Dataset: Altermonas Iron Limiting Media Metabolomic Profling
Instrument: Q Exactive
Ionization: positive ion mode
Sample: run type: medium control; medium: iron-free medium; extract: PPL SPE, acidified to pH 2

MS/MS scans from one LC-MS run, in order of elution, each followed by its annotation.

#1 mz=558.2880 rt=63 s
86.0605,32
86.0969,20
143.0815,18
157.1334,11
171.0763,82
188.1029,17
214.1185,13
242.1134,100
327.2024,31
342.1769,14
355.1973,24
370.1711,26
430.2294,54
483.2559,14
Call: Ion C23H40N7O9+, likely [M+H]+ of C23H39N7O9; structure open.
Peaks: 86.0605 C4H8NO+; 86.0969 C5H12N+; 143.0815 C6H11N2O2+; 157.1334 C8H17N2O+; 171.0763 C7H11N2O3+; 188.1029 C7H14N3O3+; 214.1185 C9H16N3O3+; 242.1134 C10H16N3O4+; 370.1711 C15H24N5O6+ (C8H16N2O3 lost); 430.2294 C18H32N5O7+ (C5H8N2O2 lost); 483.2559 C21H35N6O7+ (C2H5NO2 lost)

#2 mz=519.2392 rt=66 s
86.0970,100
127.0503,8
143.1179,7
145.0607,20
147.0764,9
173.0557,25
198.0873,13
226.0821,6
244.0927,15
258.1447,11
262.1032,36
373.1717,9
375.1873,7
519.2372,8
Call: Ion C20H35N6O10+, likely [M+H]+ of C20H34N6O10; structure open. Class: Polypeptides.
Peaks: 86.0970 C5H12N+; 127.0503 C5H7N2O2+; 143.1179 C7H15N2O+; 145.0607 C5H9N2O3+; 147.0764 C5H11N2O3+; 173.0557 C6H9N2O4+; 198.0873 C8H12N3O3+; 226.0821 C9H12N3O4+; 244.0927 C9H14N3O5+; 258.1447 C11H20N3O4+; 262.1032 C9H16N3O6+; 373.1717 C15H25N4O7+ (C5H10N2O3 lost); 375.1873 C15H27N4O7+ (C5H8N2O3 lost); 519.2372 C20H35N6O10+ (precursor)

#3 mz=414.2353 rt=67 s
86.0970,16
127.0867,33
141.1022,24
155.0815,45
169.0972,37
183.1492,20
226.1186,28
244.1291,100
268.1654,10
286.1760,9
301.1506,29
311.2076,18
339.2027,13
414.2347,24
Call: Ion C18H32N5O6+, likely [M+H]+ of C18H31N5O6; structure open. Class: Polypeptides.
Peaks: 86.0970 C5H12N+; 127.0867 C6H11N2O+; 141.1022 C7H13N2O+; 155.0815 C7H11N2O2+; 169.0972 C8H13N2O2+; 183.1492 C10H19N2O+; 226.1186 C10H16N3O3+ (C8H16N2O3 lost); 244.1291 C10H18N3O4+ (C8H14N2O2 lost); 268.1654 C13H22N3O3+ (C5H10N2O3 lost); 286.1760 C13H24N3O4+ (C5H8N2O2 lost); 301.1506 C12H21N4O5+ (C6H11NO lost); 311.2076 C15H27N4O3+ (C3H5NO3 lost); 339.2027 C16H27N4O4+ (C2H5NO2 lost); 414.2347 C18H32N5O6+ (precursor)

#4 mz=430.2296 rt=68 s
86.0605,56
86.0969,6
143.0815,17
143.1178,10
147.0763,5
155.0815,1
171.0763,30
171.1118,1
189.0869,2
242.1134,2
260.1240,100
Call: Ion C18H32N5O7+, likely [M+H]+ of C18H31N5O7; structure open.
Chance of each structure for C18H31N5O7 [M+H]+: CC(C)CC(NC(=O)CN)C(=O)N1CC(O)CC1C(=O)NCC(=O)NC(C)C(=O)O (in silico) 0.08; CCC(C)C(NC(=O)CN)C(=O)N1CC(O)CC1C(=O)NCC(=O)NC(C)C(=O)O (in silico) 0.03; not listed 0.89
Peaks: 86.0605 C4H8NO+; 86.0969 C5H12N+; 143.0815 C6H11N2O2+; 143.1178 C7H15N2O+; 147.0763 C5H11N2O3+; 171.0763 C7H11N2O3+; 260.1240 C10H18N3O5+ (C8H14N2O2 lost)

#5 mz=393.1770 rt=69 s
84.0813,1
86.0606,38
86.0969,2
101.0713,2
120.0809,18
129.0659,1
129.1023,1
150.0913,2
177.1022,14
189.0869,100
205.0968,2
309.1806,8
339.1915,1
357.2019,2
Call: Ion C18H25N4O6+, likely [M+H]+ of C18H24N4O6; structure open.
Chance of each structure for C18H24N4O6 [M+H]+: NC(Cc1ccccc1)C(=O)NCC(=O)N1CC(O)CC1C(=O)NCC(=O)O (in silico) 0.19; NCC(=O)NC(Cc1ccccc1)C(=O)N1CC(O)CC1C(=O)NCC(=O)O (in silico) 0.03; not listed 0.78
Peaks: 86.0606 C4H8NO+; 120.0809 C8H10N+; 177.1022 C10H13N2O+; 189.0869 C7H13N2O4+; 309.1806 C16H25N2O4+ (C2N2O2 lost)

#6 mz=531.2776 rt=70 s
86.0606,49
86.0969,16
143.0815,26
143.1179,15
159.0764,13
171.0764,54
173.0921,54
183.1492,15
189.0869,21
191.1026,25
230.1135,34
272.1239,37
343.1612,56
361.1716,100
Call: Ion C22H39N6O9+, likely [M+H]+ of C22H38N6O9; structure open. Class: Carboxylic acids and derivatives.
Peaks: 86.0606 C4H8NO+; 86.0969 C5H12N+; 143.0815 C6H11N2O2+; 143.1179 C7H15N2O+; 159.0764 C6H11N2O3+; 171.0764 C7H11N2O3+; 173.0921 C7H13N2O3+; 183.1492 C10H19N2O+; 189.0869 C7H13N2O4+; 191.1026 C7H15N2O4+; 230.1135 C9H16N3O4+; 272.1239 C11H18N3O5+; 343.1612 C14H23N4O6+ (C8H16N2O3 lost); 361.1716 C14H25N4O7+ (C8H14N2O2 lost)

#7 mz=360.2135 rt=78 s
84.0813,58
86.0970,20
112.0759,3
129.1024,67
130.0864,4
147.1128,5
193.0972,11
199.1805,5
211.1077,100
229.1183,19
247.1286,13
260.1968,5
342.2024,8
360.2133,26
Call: Ion C16H30N3O6+, likely [M+H]+ of C16H29N3O6; structure open.
Peaks: 84.0813 C5H10N+; 86.0970 C5H12N+; 129.1024 C6H13N2O+; 147.1128 C6H15N2O2+; 193.0972 C10H13N2O2+ (C6H17NO4 lost); 199.1805 C11H23N2O+ (C5H7NO5 lost); 211.1077 C10H15N2O3+ (C6H15NO3 lost); 229.1183 C10H17N2O4+ (C6H13NO2 lost); 247.1286 C10H19N2O5+ (C6H11NO lost); 260.1968 C12H26N3O3+ (C4H4O3 lost); 342.2024 C16H28N3O5+ (H2O lost); 360.2133 C16H30N3O6+ (precursor)

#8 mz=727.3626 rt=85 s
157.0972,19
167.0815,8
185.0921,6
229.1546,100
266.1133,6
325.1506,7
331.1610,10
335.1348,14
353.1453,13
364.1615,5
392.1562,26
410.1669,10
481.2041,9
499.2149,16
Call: Unassigned.

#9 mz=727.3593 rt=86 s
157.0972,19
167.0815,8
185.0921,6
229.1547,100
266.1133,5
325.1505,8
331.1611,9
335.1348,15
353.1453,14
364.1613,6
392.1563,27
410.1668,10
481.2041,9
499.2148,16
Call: Formula C30H54N4O16 ([M+H]+), rings plus double bonds: 6. No structure assigned.
Peaks: 157.0972 C7H13N2O2+; 167.0815 C8H11N2O2+; 185.0921 C8H13N2O3+; 229.1547 C11H21N2O3+; 266.1133 C12H16N3O4+; 364.1613 C15H26NO9+; 392.1563 C16H26NO10+; 410.1668 C16H28NO11+; 481.2041 C19H33N2O12+; 499.2148 C19H35N2O13+

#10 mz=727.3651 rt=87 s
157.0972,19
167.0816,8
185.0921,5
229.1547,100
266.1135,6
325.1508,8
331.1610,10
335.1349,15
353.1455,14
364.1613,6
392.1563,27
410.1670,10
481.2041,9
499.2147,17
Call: No annotation.

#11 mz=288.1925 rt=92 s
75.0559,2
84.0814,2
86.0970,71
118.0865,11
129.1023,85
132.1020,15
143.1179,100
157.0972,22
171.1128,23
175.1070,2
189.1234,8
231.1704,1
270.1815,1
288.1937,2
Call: Ion C13H26N3O4+, likely [M+H]+ of C13H25N3O4; structure open.
Chance of each structure for C13H25N3O4 [M+H]+: Gly-Val-Leu, CC(C)CC(NC(=O)C(NC(=O)CN)C(C)C)C(=O)O 0.10; Gly-Leu-Val, CC(C)CC(NC(=O)CN)C(=O)NC(C(=O)O)C(C)C 0.08; Leu-Gly-Val, CC(C)CC(N)C(=O)NCC(=O)NC(C(=O)O)C(C)C 0.07; Gly-Ile-Val, CCC(C)C(NC(=O)CN)C(=O)NC(C(=O)O)C(C)C 0.06; Gly-Val-Ile, CCC(C)C(NC(=O)C(NC(=O)CN)C(C)C)C(=O)O 0.05; not listed 0.64
Peaks: 86.0970 C5H12N+; 118.0865 C5H12NO2+ (C8H14N2O2 lost); 129.1023 C6H13N2O+ (C7H13NO3 lost); 132.1020 C6H14NO2+ (C7H12N2O2 lost); 143.1179 C7H15N2O+ (C6H11NO3 lost); 157.0972 C7H13N2O2+ (C6H13NO2 lost); 171.1128 C8H15N2O2+ (C5H11NO2 lost); 189.1234 C8H17N2O3+ (C5H9NO lost); 288.1937 C13H26N3O4+ (precursor)

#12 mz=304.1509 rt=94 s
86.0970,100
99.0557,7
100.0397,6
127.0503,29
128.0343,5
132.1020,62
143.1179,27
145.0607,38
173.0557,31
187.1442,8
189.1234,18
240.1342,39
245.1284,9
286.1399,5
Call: Ion C12H22N3O6+, likely [M+H]+ of C12H21N3O6; structure open.
Chance of each structure for C12H21N3O6 [M+H]+: Asp-Gly-Leu, CC(C)CC(NC(=O)CNC(=O)C(N)CC(=O)O)C(=O)O 0.17; Asp-Gly-Ile, CCC(C)C(NC(=O)CNC(=O)C(N)CC(=O)O)C(=O)O 0.09; not listed 0.74
Peaks: 86.0970 C5H12N+; 99.0557 C4H7N2O+; 100.0397 C4H6NO2+; 127.0503 C5H7N2O2+ (C7H15NO4 lost); 128.0343 C5H6NO3+ (C7H16N2O3 lost); 132.1020 C6H14NO2+ (C6H8N2O4 lost); 143.1179 C7H15N2O+ (C5H7NO5 lost); 145.0607 C5H9N2O3+ (C7H13NO3 lost); 173.0557 C6H9N2O4+ (C6H13NO2 lost); 187.1442 C9H19N2O2+ (C3H3NO4 lost); 189.1234 C8H17N2O3+ (C4H5NO3 lost); 240.1342 C11H18N3O3+ (CH2O2 + H2O lost); 286.1399 C12H20N3O5+ (H2O lost)

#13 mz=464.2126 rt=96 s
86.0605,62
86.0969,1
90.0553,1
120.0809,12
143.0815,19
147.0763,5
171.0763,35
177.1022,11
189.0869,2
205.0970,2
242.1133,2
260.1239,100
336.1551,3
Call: Ion C21H30N5O7+, likely [M+H]+ of C21H29N5O7; structure open. Class: Carboxylic acids and derivatives.
Chance of each structure for C21H29N5O7 [M+H]+: CC(NC(=O)CNC(=O)C1CC(O)CN1C(=O)C(Cc1ccccc1)NC(=O)CN)C(=O)O (in silico) 0.22; not listed 0.78
Peaks: 86.0605 C4H8NO+; 120.0809 C8H10N+; 143.0815 C6H11N2O2+; 147.0763 C5H11N2O3+; 171.0763 C7H11N2O3+; 177.1022 C10H13N2O+; 260.1239 C10H18N3O5+

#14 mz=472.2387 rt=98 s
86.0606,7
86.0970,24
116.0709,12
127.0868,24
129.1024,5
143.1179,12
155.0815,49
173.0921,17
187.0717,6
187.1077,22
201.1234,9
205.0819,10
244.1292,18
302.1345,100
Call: Ion C20H34N5O8+, likely [M+H]+ of C20H33N5O8; structure open. Class: Polypeptides.
Chance of each structure for C20H33N5O8 [M+H]+: CCC(C)C(NC(=O)CN)C(=O)N1CCCC1C(=O)NCC(=O)NC(CCC(=O)O)C(=O)O (in silico) 0.05; CC(C)CC(NC(=O)CN)C(=O)N1CCCC1C(=O)NCC(=O)NC(CCC(=O)O)C(=O)O (in silico) 0.05; not listed 0.90
Peaks: 86.0606 C4H8NO+; 86.0970 C5H12N+; 116.0709 C5H10NO2+; 127.0868 C6H11N2O+; 129.1024 C6H13N2O+; 143.1179 C7H15N2O+; 155.0815 C7H11N2O2+; 173.0921 C7H13N2O3+; 187.0717 C7H11N2O4+; 187.1077 C8H15N2O3+; 201.1234 C9H17N2O3+; 205.0819 C7H13N2O5+; 244.1292 C10H18N3O4+; 302.1345 C12H20N3O6+ (C8H14N2O2 lost)

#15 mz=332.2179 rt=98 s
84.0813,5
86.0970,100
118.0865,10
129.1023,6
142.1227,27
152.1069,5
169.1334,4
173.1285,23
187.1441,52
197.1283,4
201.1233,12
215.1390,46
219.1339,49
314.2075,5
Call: Ion C15H30N3O5+, likely [M+H]+ of C15H29N3O5; structure open. Class: Polypeptides.
Chance of each structure for C15H29N3O5 [M+H]+: Ile-Thr-Val, CCC(C)C(N)C(=O)NC(C(=O)NC(C(=O)O)C(C)C)C(C)O 0.28; Leu-Thr-Val, CC(C)CC(N)C(=O)NC(C(=O)NC(C(=O)O)C(C)C)C(C)O 0.18; not listed 0.54
Peaks: 84.0813 C5H10N+; 86.0970 C5H12N+; 118.0865 C5H12NO2+; 129.1023 C6H13N2O+; 142.1227 C8H16NO+ (C7H14N2O4 lost); 152.1069 C9H14NO+ (C6H16N2O4 lost); 173.1285 C8H17N2O2+ (C7H13NO3 lost); 187.1441 C9H19N2O2+ (C6H11NO3 lost); 197.1283 C10H17N2O2+ (C5H13NO3 lost); 201.1233 C9H17N2O3+ (C6H13NO2 lost); 215.1390 C10H19N2O3+ (C5H11NO2 lost); 219.1339 C9H19N2O4+ (C6H11NO lost); 314.2075 C15H28N3O4+ (H2O lost)

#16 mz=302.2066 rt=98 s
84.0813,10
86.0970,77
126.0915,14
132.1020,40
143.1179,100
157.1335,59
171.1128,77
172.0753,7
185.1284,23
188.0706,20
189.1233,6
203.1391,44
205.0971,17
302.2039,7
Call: Ion C14H28N3O4+, likely [M+H]+ of C14H27N3O4; structure open.
Chance of each structure for C14H27N3O4 [M+H]+: Ala-Val-Leu, CC(C)CC(NC(=O)C(NC(=O)C(C)N)C(C)C)C(=O)O 0.09; Ala-Val-Ile, CCC(C)C(NC(=O)C(NC(=O)C(C)N)C(C)C)C(=O)O 0.06; not listed 0.85
Peaks: 84.0813 C5H10N+; 86.0970 C5H12N+; 126.0915 C7H12NO+ (C7H16N2O3 lost); 132.1020 C6H14NO2+ (C8H14N2O2 lost); 143.1179 C7H15N2O+ (C7H13NO3 lost); 157.1335 C8H17N2O+ (C6H11NO3 lost); 171.1128 C8H15N2O2+ (C6H13NO2 lost); 185.1284 C9H17N2O2+ (C5H11NO2 lost); 189.1233 C8H17N2O3+ (C6H11NO lost); 203.1391 C9H19N2O3+ (C5H9NO lost)

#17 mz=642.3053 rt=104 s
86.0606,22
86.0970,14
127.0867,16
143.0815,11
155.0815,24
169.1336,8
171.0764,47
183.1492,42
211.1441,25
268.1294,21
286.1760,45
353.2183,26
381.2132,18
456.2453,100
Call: Ion C27H44N7O11+, likely [M+H]+ of C27H43N7O11; structure open. Class: Polypeptides.
Peaks: 86.0606 C4H8NO+; 86.0970 C5H12N+; 127.0867 C6H11N2O+; 143.0815 C6H11N2O2+; 155.0815 C7H11N2O2+; 169.1336 C9H17N2O+; 171.0764 C7H11N2O3+; 183.1492 C10H19N2O+; 211.1441 C11H19N2O2+

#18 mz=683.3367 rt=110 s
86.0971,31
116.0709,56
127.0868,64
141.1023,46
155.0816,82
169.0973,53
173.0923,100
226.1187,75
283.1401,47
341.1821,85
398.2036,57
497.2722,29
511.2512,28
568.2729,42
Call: Ion C29H47N8O11+, likely [M+H]+ of C29H46N8O11; structure open.
Peaks: 86.0971 C5H12N+; 116.0709 C5H10NO2+; 127.0868 C6H11N2O+; 141.1023 C7H13N2O+; 155.0816 C7H11N2O2+; 169.0973 C8H13N2O2+; 173.0923 C7H13N2O3+; 226.1187 C10H16N3O3+

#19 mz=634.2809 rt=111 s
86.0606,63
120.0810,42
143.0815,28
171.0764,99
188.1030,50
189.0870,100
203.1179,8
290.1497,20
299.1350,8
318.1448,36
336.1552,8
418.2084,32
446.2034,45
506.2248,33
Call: Ion C28H40N7O10+, likely [M+H]+ of C28H39N7O10; structure open.
Peaks: 86.0606 C4H8NO+; 120.0810 C8H10N+; 143.0815 C6H11N2O2+; 171.0764 C7H11N2O3+; 188.1030 C7H14N3O3+; 189.0870 C7H13N2O4+; 203.1179 C12H15N2O+; 290.1497 C15H20N3O3+; 506.2248 C23H32N5O8+ (C5H8N2O2 lost)

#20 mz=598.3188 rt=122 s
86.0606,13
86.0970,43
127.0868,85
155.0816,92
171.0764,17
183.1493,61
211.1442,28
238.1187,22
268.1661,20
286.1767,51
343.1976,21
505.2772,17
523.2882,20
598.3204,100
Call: Ion C26H44N7O9+, likely [M+H]+ of C26H43N7O9; structure open. Class: Polypeptides.
Peaks: 86.0606 C4H8NO+; 86.0970 C5H12N+; 127.0868 C6H11N2O+; 155.0816 C7H11N2O2+; 171.0764 C7H11N2O3+; 183.1493 C10H19N2O+; 211.1442 C11H19N2O2+; 238.1187 C11H16N3O3+; 268.1661 C13H22N3O3+; 505.2772 C24H37N6O6+ (C2H7NO3 lost); 523.2882 C24H39N6O7+ (C2H5NO2 lost); 598.3204 C26H44N7O9+ (precursor)
